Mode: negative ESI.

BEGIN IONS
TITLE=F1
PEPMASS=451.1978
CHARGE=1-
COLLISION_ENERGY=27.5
451.1978 100 C23H31O9- (precursor)
138.0280 2
137.0246 56 C7H5O3-
136.0169 3
113.0247 4 C5H5O3-
101.0245 10 C4H5O3-
95.0139 2
93.0347 19 C6H5O-
92.0267 3
85.0296 6 C4H5O2-
83.0140 3 C4H3O2-
73.0295 4 C3H5O2-
71.0139 8 C3H3O2-
59.0139 7 C2H3O2-
END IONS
C23H31O9-; most likely C23H32O9 as [M-H]-. No structure assigned.

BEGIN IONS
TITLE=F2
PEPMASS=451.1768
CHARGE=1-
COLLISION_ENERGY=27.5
289.1447 6 C17H21O4-
245.1182 6 C15H17O3-
174.0323 3
162.0280 4
161.0246 100 C9H5O3-
150.0325 4
133.0297 29 C8H5O2-
END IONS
C26H27O7-; most likely C26H28O7 as [M-H]-. No structure assigned.

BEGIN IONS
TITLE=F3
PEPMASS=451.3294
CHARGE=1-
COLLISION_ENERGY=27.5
451.3293 100 C24H43N4O4- (precursor)
433.3188 6 C24H41N4O3- loss of H2O
367.2722 1 C19H35N4O3- loss of C5H8O
351.2411 1 C18H31N4O3-
333.2297 4 C18H29N4O2-
324.2658 2 C18H34N3O2-
242.1874 1 C12H24N3O2-
226.1648 1
225.1610 12 C12H21N2O2-
224.1770 5 C12H22N3O-
207.1505 3 C12H19N2O-
143.0827 2 C6H11N2O2-
125.0723 3 C6H9N2O-
108.0455 1
107.0616 1
83.0504 25 C5H7O-
81.0347 8 C5H5O-
END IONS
Composition C24H43N4O4-; not identified further. Likely class: Lactams.

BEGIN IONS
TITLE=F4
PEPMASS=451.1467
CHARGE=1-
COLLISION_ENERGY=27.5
271.1544 5
221.1033 3
209.0820 15 C11H13O4-
161.0458 4
143.0354 4
125.0246 29 C6H5O3-
101.0246 23 C4H5O3-
99.0453 82 C5H7O2-
96.9604 3
89.0246 5 C3H5O3-
85.0298 4
81.0346 4 C5H5O-
71.0140 8 C3H3O2-
59.0139 87 C2H3O2-
57.0346 100 C3H5O-
END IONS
Best ion formula, uncertain: C18H27O13-.

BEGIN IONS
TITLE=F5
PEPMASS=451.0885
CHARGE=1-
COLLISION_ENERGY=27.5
451.0885 100 C20H19O12- (precursor)
407.0981 17 C19H19O10- loss of CO2
315.0724 11 C13H15O9-
297.0619 10 C13H13O8-
195.0300 2
154.0229 2
153.0196 60 C7H5O4-
152.0117 49 C7H4O4-•
135.0090 2
113.0245 2
109.0296 50 C6H5O2-
108.0219 41 C6H4O2-•
101.0246 3 C4H5O3-
85.0298 3 C4H5O2-
71.0138 4 C3H3O2-
END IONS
C20H19O12-; most likely C20H20O12 as [M-H]-. No structure assigned.
Candidates for C20H20O12 [M-H]-, with the chance of each: O=C(O)c1cc(OC2OC(COC(=O)c3cc(O)ccc3O)C(O)C(O)C2O)ccc1O (in silico) (0.13); O=C(OCC1OC(Oc2ccc(O)cc2C(=O)O)C(O)C(O)C1O)c1cc(O)ccc1O (0.11); not listed (0.76)

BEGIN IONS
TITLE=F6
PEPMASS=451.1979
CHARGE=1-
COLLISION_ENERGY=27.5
451.1977 100 C23H31O9- (precursor)
137.0246 68 C7H5O3-
136.0171 2
113.0244 4 C5H5O3-
101.0246 10 C4H5O3-
95.0139 2
93.0347 26 C6H5O-
92.0268 3
85.0296 7 C4H5O2-
83.0139 3 C4H3O2-
73.0296 4 C3H5O2-
71.0139 9 C3H3O2-
59.0139 8 C2H3O2-
END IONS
C23H31O9-; most likely C23H32O9 as [M-H]-. No structure assigned.

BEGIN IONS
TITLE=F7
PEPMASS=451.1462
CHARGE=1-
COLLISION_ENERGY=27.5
289.1665 5 C14H25O6-
289.0727 6 C15H13O6-
271.1545 5 C14H23O5-
221.1036 5 C9H17O6-
165.0195 6 C8H5O4-
161.0244 3
145.0868 4 C7H13O3-
137.0242 4
135.0453 5 C8H7O2-
125.0247 27 C6H5O3-
119.0353 3
113.0244 4 C5H5O3-
108.0216 3
101.0245 23 C4H5O3-
99.0452 70 C5H7O2-
96.9604 8
89.0245 7 C3H5O3-
85.0296 6 C4H5O2-
73.0293 5 C3H5O2-
71.0138 14 C3H3O2-
61.9883 6
59.0138 100 C2H3O2-
57.0345 98 C3H5O-
END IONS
Best ion formula, uncertain: C18H27O13-.

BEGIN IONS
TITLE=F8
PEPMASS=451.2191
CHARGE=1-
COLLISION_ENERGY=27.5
451.2188 100 C20H35O11- (precursor)
433.2081 4 C20H33O10- loss of H2O
289.1657 2 C14H25O6-
253.1440 1 C14H21O4-
155.1085 1
115.0402 26 C5H7O3-
113.0251 4 C5H5O3-
111.0094 1 C5H3O3-
109.0298 1
101.0245 9 C4H5O3-
99.0091 1 C4H3O3-
89.0245 2 C3H5O3-
87.0090 1 C3H3O3-
85.0294 4 C4H5O2-
83.0142 2 C4H3O2-
73.0295 3 C3H5O2-
71.0139 9 C3H3O2-
70.8965 1
61.9884 1
59.0139 30 C2H3O2-
57.0344 1
END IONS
Composition C20H35O11-; not identified further.
